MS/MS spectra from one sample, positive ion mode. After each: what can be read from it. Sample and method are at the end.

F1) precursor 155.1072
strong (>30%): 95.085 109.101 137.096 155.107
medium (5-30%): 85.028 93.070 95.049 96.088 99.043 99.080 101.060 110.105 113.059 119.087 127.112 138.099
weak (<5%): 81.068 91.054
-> Composition C9H15O2+; not identified further. Confidence 1.00. RT 191 s.
Peaks: 85.028 = C4H5O2+ (C5H10 lost); 91.054 = C7H7+ (C2H8O2 lost); 93.070 = C7H9+ (C2H6O2 lost); 95.049 = C6H7O+ (C3H8O lost); 95.085 = C7H11+ (C2H4O2 lost); 99.080 = C6H11O+ (C3H4O lost); 101.060 = C5H9O2+ (C4H6 lost); 109.101 = C8H13+ (CH2O2 lost); 113.059 = C6H9O2+ (C3H6 lost); 119.087 = C9H11+ (2 H2O lost); 127.112 = C8H15O+ (CO lost); 137.096 = C9H13O+ (H2O lost); 155.107 = C9H15O2+ (precursor)

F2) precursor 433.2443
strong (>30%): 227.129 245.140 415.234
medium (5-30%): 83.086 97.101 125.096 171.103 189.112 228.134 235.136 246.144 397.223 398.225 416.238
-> Ion formula probably C21H37O9+. RT 217 s.
Peaks: 83.086 = C6H11+; 97.101 = C7H13+; 125.096 = C8H13O+; 171.103 = C9H15O3+; 189.112 = C9H17O4+; 227.129 = C12H19O4+; 397.223 = C21H33O7+ (2 H2O lost); 415.234 = C21H35O8+ (H2O lost)

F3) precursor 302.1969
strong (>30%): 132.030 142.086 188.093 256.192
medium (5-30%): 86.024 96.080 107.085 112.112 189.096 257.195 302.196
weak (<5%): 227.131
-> Ion C15H28NO5+, likely [M+H]+ of C15H27NO5; structure open. Likely class: Carboxylic acids and derivatives. Confidence 0.96. RT 183 s.
Peaks: 86.024 = C3H4NO2+; 107.085 = C8H11+; 112.112 = C7H14N+; 132.030 = C4H6NO4+; 142.086 = C7H12NO2+; 188.093 = C8H14NO4+; 302.196 = C15H28NO5+ (precursor)

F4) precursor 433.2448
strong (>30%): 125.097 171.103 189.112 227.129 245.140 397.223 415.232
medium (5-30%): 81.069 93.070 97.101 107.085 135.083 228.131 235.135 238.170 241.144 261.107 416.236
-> Ion formula probably C21H37O9+. RT 218 s.
Peaks: 93.070 = C7H9+; 97.101 = C7H13+; 107.085 = C8H11+; 125.097 = C8H13O+; 171.103 = C9H15O3+; 189.112 = C9H17O4+; 227.129 = C12H19O4+; 241.144 = C13H21O4+; 397.223 = C21H33O7+ (2 H2O lost); 415.232 = C21H35O8+ (H2O lost)

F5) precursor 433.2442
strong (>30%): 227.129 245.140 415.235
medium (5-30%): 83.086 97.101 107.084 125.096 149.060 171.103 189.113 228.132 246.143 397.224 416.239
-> Ion formula probably C21H37O9+. RT 214 s.
Peaks: 83.086 = C6H11+; 97.101 = C7H13+; 125.096 = C8H13O+; 149.060 = C9H9O2+; 189.113 = C9H17O4+; 227.129 = C12H19O4+; 245.140 = C12H21O5+; 397.224 = C21H33O7+ (2 H2O lost); 415.235 = C21H35O8+ (H2O lost)

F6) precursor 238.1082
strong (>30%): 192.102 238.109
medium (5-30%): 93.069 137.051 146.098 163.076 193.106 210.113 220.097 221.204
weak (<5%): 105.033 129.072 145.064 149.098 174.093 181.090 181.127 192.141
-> Composition C12H16NO4+; not identified further. Confidence 0.97. RT 182 s.
Peaks: 93.069 = C7H9+; 105.033 = C7H5O+; 163.076 = C10H11O2+ (C2H5NO2 lost); 174.093 = C11H12NO+ (CH2O2 + H2O lost); 192.102 = C11H14NO2+ (CH2O2 lost); 210.113 = C11H16NO3+ (CO lost); 220.097 = C12H14NO3+ (H2O lost); 238.109 = C12H16NO4+ (precursor)

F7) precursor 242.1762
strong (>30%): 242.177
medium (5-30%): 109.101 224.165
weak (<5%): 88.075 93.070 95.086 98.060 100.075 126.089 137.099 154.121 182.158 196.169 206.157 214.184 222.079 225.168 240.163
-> Composition C13H24NO3+; not identified further. Confidence 0.96. RT 197 s.
Peaks: 88.075 = C4H10NO+; 93.070 = C7H9+; 95.086 = C7H11+; 98.060 = C5H8NO+; 100.075 = C5H10NO+; 109.101 = C8H13+; 196.169 = C12H22NO+ (CH2O2 lost); 224.165 = C13H22NO2+ (H2O lost); 242.177 = C13H24NO3+ (precursor)

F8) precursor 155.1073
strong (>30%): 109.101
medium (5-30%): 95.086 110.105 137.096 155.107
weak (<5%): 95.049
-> Composition C9H15O2+; not identified further. Confidence 1.00. RT 225 s.
Peaks: 95.049 = C6H7O+ (C3H8O lost); 95.086 = C7H11+ (C2H4O2 lost); 109.101 = C8H13+ (CH2O2 lost); 137.096 = C9H13O+ (H2O lost); 155.107 = C9H15O2+ (precursor)

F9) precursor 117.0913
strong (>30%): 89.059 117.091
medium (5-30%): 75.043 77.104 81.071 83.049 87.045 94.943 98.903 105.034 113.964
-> Ion C6H13O2+, likely [M+H]+ of C6H12O2; structure open. Confidence 0.96. RT 193 s.
Peaks: 83.049 = C5H7O+ (CH6O lost); 87.045 = C4H7O2+ (C2H6 lost); 89.059 = C4H9O2+ (C2H4 lost); 117.091 = C6H13O2+ (precursor)
Structure candidates for C6H12O2 [M+H]+, most likely first: Butyl acetate, CCCCOC(C)=O 0.44; ethyl butanoate, CCCC(=O)OCC 0.11; 3-butyldioxetane, CCCCC1COO1 0.08; not listed 0.37

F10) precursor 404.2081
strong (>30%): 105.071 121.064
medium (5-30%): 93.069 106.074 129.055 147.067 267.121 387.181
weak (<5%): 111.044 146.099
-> Ion C22H30NO6+, likely [M+NH4]+ of C22H26O6; structure open. Confidence 0.93. RT 242 s.
Peaks: 105.071 = C8H9+; 111.044 = C6H7O2+; 121.064 = C8H9O+; 129.055 = C6H9O3+; 387.181 = C22H27O6+ (NH3 lost)
Structure candidates for C22H26O6 [M+NH4]+, most likely first: Cc1ccc(C2OC3COC(c4ccc(C)cc4)OC3C(C(O)CO)O2)cc1 0.47; Cc1ccc(C2OCC(C(O)C(O)C3COC(c4ccc(C)cc4)O3)O2)cc1 0.09; Cc1ccccc1C1OC2COC(c3ccccc3C)OC2C(C(O)CO)O1 0.04; Cc1ccc(C2OCC(C3OC(c4ccc(C)cc4)OC3C(O)CO)O2)cc1 0.03; not listed 0.37

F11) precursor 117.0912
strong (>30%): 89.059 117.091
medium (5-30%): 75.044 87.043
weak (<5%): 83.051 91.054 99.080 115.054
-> Ion C6H13O2+, likely [M+H]+ of C6H12O2; structure open. Likely class: Fatty Acyls. Confidence 0.98. RT 192 s.
Peaks: 75.044 = C3H7O2+ (C3H6 lost); 87.043 = C4H7O2+ (C2H6 lost); 89.059 = C4H9O2+ (C2H4 lost); 99.080 = C6H11O+ (H2O lost); 117.091 = C6H13O2+ (precursor)
Structure candidates for C6H12O2 [M+H]+, most likely first: hexanoate, CCCCCC(=O)O 0.37; 4-Methylvaleric acid, CC(C)CCC(=O)O 0.07; 2-Methylvaleric Acid, CCCC(C)C(=O)O 0.04; 2,2-dimethylbutyric acid, CCC(C)(C)C(=O)O 0.03; 2-ethylbutyric acid, CCC(CC)C(=O)O 0.03; not listed 0.46

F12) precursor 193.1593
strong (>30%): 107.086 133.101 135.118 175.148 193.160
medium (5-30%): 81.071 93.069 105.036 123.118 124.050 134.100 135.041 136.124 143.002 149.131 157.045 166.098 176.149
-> Composition C13H21O+; not identified further. Confidence 0.99. RT 205 s.
Peaks: 93.069 = C7H9+; 107.086 = C8H11+ (C5H10O lost); 123.118 = C9H15+ (C4H6O lost); 133.101 = C10H13+ (C3H8O lost); 135.118 = C10H15+ (C3H6O lost); 175.148 = C13H19+ (H2O lost); 193.160 = C13H21O+ (precursor)
Structure candidates for C13H20O [M+H]+, most likely first: beta-ionone, CC(=O)C=CC1=C(C)CCCC1(C)C 0.21; Ionone, CC(=O)C=CC1C(C)=CCCC1(C)C 0.14; 4-(3,5,6-trimethylcyclohex-2-en-1-yl)but-3-en-2-one, CC(=O)C=CC1C=C(C)CC(C)C1C 0.08; 4-(3,5,6-trimethylcyclohex-3-en-1-yl)but-3-en-2-one, CC(=O)C=CC1CC(C)=CC(C)C1C 0.04; not listed 0.53

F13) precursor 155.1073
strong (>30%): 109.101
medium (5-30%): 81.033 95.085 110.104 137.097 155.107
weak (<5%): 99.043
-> Composition C9H15O2+; not identified further. Confidence 1.00. RT 224 s.
Peaks: 81.033 = C5H5O+ (C4H10O lost); 95.085 = C7H11+ (C2H4O2 lost); 99.043 = C5H7O2+ (C4H8 lost); 109.101 = C8H13+ (CH2O2 lost); 137.097 = C9H13O+ (H2O lost); 155.107 = C9H15O2+ (precursor)

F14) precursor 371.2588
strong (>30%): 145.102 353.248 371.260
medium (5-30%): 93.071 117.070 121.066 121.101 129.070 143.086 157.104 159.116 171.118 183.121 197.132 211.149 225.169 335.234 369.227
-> Composition C24H35O3+; not identified further. Confidence 1.00. RT 190 s.
Peaks: 93.071 = C7H9+; 117.070 = C9H9+; 121.066 = C8H9O+; 121.101 = C9H13+; 129.070 = C10H9+; 143.086 = C11H11+; 145.102 = C11H13+; 159.116 = C12H15+; 171.118 = C13H15+; 197.132 = C15H17+; 211.149 = C16H19+; 353.248 = C24H33O2+ (H2O lost); 371.260 = C24H35O3+ (precursor)

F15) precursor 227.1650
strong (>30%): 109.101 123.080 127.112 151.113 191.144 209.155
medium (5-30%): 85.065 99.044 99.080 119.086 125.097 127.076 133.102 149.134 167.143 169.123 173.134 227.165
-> Composition C13H23O3+; not identified further. Confidence 1.00. RT 176 s.
Peaks: 85.065 = C5H9O+; 99.044 = C5H7O2+; 99.080 = C6H11O+; 109.101 = C8H13+; 119.086 = C9H11+; 123.080 = C8H11O+; 125.097 = C8H13O+; 127.076 = C7H11O2+; 127.112 = C8H15O+; 133.102 = C10H13+ (C3H10O3 lost); 151.113 = C10H15O+ (C3H8O2 lost); 167.143 = C11H19O+ (C2H4O2 lost); 169.123 = C10H17O2+ (C3H6O lost); 173.134 = C13H17+ (3 H2O lost); 191.144 = C13H19O+ (2 H2O lost); 209.155 = C13H21O2+ (H2O lost); 227.165 = C13H23O3+ (precursor)

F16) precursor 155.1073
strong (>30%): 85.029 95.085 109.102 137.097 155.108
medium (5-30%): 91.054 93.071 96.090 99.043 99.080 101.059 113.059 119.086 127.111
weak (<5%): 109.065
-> Composition C9H15O2+; not identified further. Confidence 1.00. RT 199 s.
Peaks: 85.029 = C4H5O2+ (C5H10 lost); 91.054 = C7H7+ (C2H8O2 lost); 93.071 = C7H9+ (C2H6O2 lost); 95.085 = C7H11+ (C2H4O2 lost); 99.080 = C6H11O+ (C3H4O lost); 101.059 = C5H9O2+ (C4H6 lost); 109.065 = C7H9O+ (C2H6O lost); 109.102 = C8H13+ (CH2O2 lost); 113.059 = C6H9O2+ (C3H6 lost); 119.086 = C9H11+ (2 H2O lost); 127.111 = C8H15O+ (CO lost); 137.097 = C9H13O+ (H2O lost); 155.108 = C9H15O2+ (precursor)

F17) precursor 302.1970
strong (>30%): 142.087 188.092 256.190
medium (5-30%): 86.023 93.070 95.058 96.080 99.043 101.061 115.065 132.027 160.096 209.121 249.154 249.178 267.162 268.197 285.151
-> Composition C15H28NO5+; not identified further. Confidence 1.00. RT 182 s.
Peaks: 86.023 = C3H4NO2+; 93.070 = C7H9+; 96.080 = C6H10N+; 142.087 = C7H12NO2+; 188.092 = C8H14NO4+; 256.190 = C14H26NO3+ (CH2O2 lost)

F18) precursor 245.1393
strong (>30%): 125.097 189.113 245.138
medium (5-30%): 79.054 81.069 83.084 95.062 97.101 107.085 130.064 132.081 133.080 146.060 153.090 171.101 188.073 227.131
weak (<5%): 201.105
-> Composition C12H21O5+; not identified further. Confidence 0.95. RT 174 s.
Peaks: 79.054 = C6H7+; 97.101 = C7H13+; 107.085 = C8H11+; 125.097 = C8H13O+; 171.101 = C9H15O3+ (C3H6O2 lost); 189.113 = C9H17O4+ (C3H4O lost); 245.138 = C12H21O5+ (precursor)

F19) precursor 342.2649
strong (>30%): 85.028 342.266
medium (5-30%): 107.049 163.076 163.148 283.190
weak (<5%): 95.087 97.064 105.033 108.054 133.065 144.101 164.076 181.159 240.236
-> CAR 12:1, C19H35NO4, [M+H]+; acylcarnitine by its class-specific fragments. RT 229 s.
Peaks: 85.028 = C4H5O2+; 97.064 = C6H9O+; 105.033 = C7H5O+; 107.049 = C7H7O+; 133.065 = C9H9O+; 163.076 = C10H11O2+; 163.148 = C12H19+; 181.159 = C12H21O+; 283.190 = C16H27O4+ (C3H9N lost); 342.266 = C19H36NO4+ (precursor)

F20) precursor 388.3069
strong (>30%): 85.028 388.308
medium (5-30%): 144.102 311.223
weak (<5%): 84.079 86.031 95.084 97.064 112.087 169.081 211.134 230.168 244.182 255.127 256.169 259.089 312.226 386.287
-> Lipid: CAR 14:0;O (C21H41NO5, [M+H]+). RT 221 s.
Peaks: 85.028 = C4H5O2+; 97.064 = C6H9O+; 144.102 = C7H14NO2+; 211.134 = C12H19O3+; 311.223 = C18H31O4+ (C3H11NO lost); 388.308 = C21H42NO5+ (precursor)

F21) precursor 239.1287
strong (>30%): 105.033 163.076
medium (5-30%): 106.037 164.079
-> Ion C13H19O4+, likely [M+H]+ of C13H18O4; structure open. Likely class: Benzene and substituted derivatives. Confidence 1.00. RT 206 s.
Peaks: 105.033 = C7H5O+; 163.076 = C10H11O2+ (C3H8O2 lost)
Structure candidates for C13H18O4 [M+H]+, most likely first: 1-(2-hydroxypropoxy)propan-2-yl benzoate, CC(O)COCC(C)OC(=O)c1ccccc1 0.30; 3-(3-hydroxypropoxy)propyl benzoate, O=C(OCCCOCCCO)c1ccccc1 0.12; 2-(2-hydroxypropoxy)propyl benzoate, CC(O)COC(C)COC(=O)c1ccccc1 0.06; 1-(1-hydroxypropan-2-yloxy)propan-2-yl benzoate, CC(CO)OCC(C)OC(=O)c1ccccc1 0.06; 2-(1-hydroxypropan-2-yloxy)propyl benzoate, CC(CO)OC(C)COC(=O)c1ccccc1 0.03; not listed 0.43

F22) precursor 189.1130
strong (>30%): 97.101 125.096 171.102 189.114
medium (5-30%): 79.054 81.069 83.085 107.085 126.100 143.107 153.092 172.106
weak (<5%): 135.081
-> Putatively Azelaic acid (C9H16O4, [M+H]+): O=C(O)CCCCCCCC(=O)O. (Lipids and lipid-like molecules / Fatty Acyls). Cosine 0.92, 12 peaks. RT 178 s.
Peaks: 83.085 = C6H11+; 97.101 = C7H13+ (C2H4O4 lost); 107.085 = C8H11+ (CH6O4 lost); 125.096 = C8H13O+ (CH2O2 + H2O lost); 135.081 = C9H11O+ (3 H2O lost); 143.107 = C8H15O2+ (CH2O2 lost); 171.102 = C9H15O3+ (H2O lost); 189.114 = C9H17O4+ (precursor)

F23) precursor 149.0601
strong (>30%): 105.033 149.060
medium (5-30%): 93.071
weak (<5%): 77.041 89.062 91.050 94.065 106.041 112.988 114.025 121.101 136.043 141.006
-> Ion C9H9O2+, likely [M+H]+ of C9H8O2; structure open. Confidence 0.93. RT 219 s.
Peaks: 93.071 = C7H9+ (C2O2 lost); 105.033 = C7H5O+ (C2H4O lost); 149.060 = C9H9O2+ (precursor)
Structure candidates for C9H8O2 [M+H]+, most likely first: Cinnamic acid, O=C(O)C=Cc1ccccc1 0.13; Vinyl benzoate, C=COC(=O)c1ccccc1 0.09; not listed 0.78

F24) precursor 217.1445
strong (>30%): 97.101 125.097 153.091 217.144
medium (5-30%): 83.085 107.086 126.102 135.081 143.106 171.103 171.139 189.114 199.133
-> Composition C11H21O4+; not identified further. Confidence 1.00. RT 219 s.
Peaks: 83.085 = C6H11+; 97.101 = C7H13+; 107.086 = C8H11+; 125.097 = C8H13O+ (C3H8O3 lost); 135.081 = C9H11O+ (C2H10O3 lost); 143.106 = C8H15O2+ (C3H6O2 lost); 153.091 = C9H13O2+ (C2H8O2 lost); 171.103 = C9H15O3+ (C2H6O lost); 171.139 = C10H19O2+ (CH2O2 lost); 199.133 = C11H19O3+ (H2O lost); 217.144 = C11H21O4+ (precursor)

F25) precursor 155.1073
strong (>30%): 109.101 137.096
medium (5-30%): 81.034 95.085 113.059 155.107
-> Composition C9H15O2+; not identified further. Confidence 1.00. RT 226 s.
Peaks: 81.034 = C5H5O+ (C4H10O lost); 95.085 = C7H11+ (C2H4O2 lost); 109.101 = C8H13+ (CH2O2 lost); 113.059 = C6H9O2+ (C3H6 lost); 137.096 = C9H13O+ (H2O lost); 155.107 = C9H15O2+ (precursor)

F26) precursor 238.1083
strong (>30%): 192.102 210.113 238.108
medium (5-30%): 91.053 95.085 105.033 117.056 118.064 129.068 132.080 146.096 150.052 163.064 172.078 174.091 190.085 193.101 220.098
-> Composition C12H16NO4+; not identified further. Confidence 0.98. RT 181 s.
Peaks: 91.053 = C7H7+; 95.085 = C7H11+; 105.033 = C7H5O+; 132.080 = C9H10N+; 146.096 = C10H12N+ (C2H4O4 lost); 174.091 = C11H12NO+ (CH2O2 + H2O lost); 192.102 = C11H14NO2+ (CH2O2 lost); 210.113 = C11H16NO3+ (CO lost); 238.108 = C12H16NO4+ (precursor)

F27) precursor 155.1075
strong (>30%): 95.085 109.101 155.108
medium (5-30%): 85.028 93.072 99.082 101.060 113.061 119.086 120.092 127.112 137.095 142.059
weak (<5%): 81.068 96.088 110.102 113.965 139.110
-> Ion C9H15O2+, likely [M+H]+ of C9H14O2; structure open. Confidence 0.90. RT 200 s.
Peaks: 85.028 = C4H5O2+ (C5H10 lost); 95.085 = C7H11+ (C2H4O2 lost); 101.060 = C5H9O2+ (C4H6 lost); 109.101 = C8H13+ (CH2O2 lost); 113.061 = C6H9O2+ (C3H6 lost); 119.086 = C9H11+ (2 H2O lost); 127.112 = C8H15O+ (CO lost); 137.095 = C9H13O+ (H2O lost); 155.108 = C9H15O2+ (precursor)
Structure candidates for C9H14O2 [M+H]+, most likely first: 5-pent-1-enyloxolan-2-one, CCCC=CC1CCC(=O)O1 0.07; 5-(3-methylbut-1-enyl)oxolan-2-one, CC(C)C=CC1CCC(=O)O1 0.04; not listed 0.89

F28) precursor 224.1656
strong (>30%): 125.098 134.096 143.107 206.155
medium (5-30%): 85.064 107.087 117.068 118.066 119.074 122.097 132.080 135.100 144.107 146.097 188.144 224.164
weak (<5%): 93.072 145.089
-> Ion C13H22NO2+, likely [M+H]+ of C13H21NO2; structure open. Confidence 0.95. RT 212 s.
Peaks: 118.066 = C8H8N+; 122.097 = C8H12N+; 134.096 = C9H12N+ (C4H10O2 lost); 143.107 = C8H15O2+ (C5H7N lost); 146.097 = C10H12N+ (C3H10O2 lost); 188.144 = C13H18N+ (2 H2O lost); 206.155 = C13H20NO+ (H2O lost); 224.164 = C13H22NO2+ (precursor)

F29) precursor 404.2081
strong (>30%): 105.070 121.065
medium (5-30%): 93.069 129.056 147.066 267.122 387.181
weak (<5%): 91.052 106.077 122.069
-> Ion C22H30NO6+, likely [M+NH4]+ of C22H26O6; structure open. Confidence 0.94. RT 241 s.
Peaks: 93.069 = C7H9+; 105.070 = C8H9+; 121.065 = C8H9O+; 129.056 = C6H9O3+; 147.066 = C6H11O4+; 267.122 = C14H19O5+; 387.181 = C22H27O6+ (NH3 lost)
Structure candidates for C22H26O6 [M+NH4]+, most likely first: Cc1ccc(C2OC3COC(c4ccc(C)cc4)OC3C(C(O)CO)O2)cc1 0.47; Cc1ccc(C2OCC(C(O)C(O)C3COC(c4ccc(C)cc4)O3)O2)cc1 0.09; Cc1ccccc1C1OC2COC(c3ccccc3C)OC2C(C(O)CO)O1 0.04; Cc1ccc(C2OCC(C3OC(c4ccc(C)cc4)OC3C(O)CO)O2)cc1 0.03; not listed 0.37

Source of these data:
Organism: Homo sapiens
MS platform: maXis
Preparation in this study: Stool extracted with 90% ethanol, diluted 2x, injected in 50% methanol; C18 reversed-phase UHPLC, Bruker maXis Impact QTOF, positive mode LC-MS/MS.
Treatment: antibiotic use: <1 month
Cesarean delivery: No
Material: stool
Clinical group: rotavirus vaccine non-responder
Extract: 90% ethanol
Dataset: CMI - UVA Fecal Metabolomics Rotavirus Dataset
Keywords: CMI, GNPS, Fecal, Metabolomics
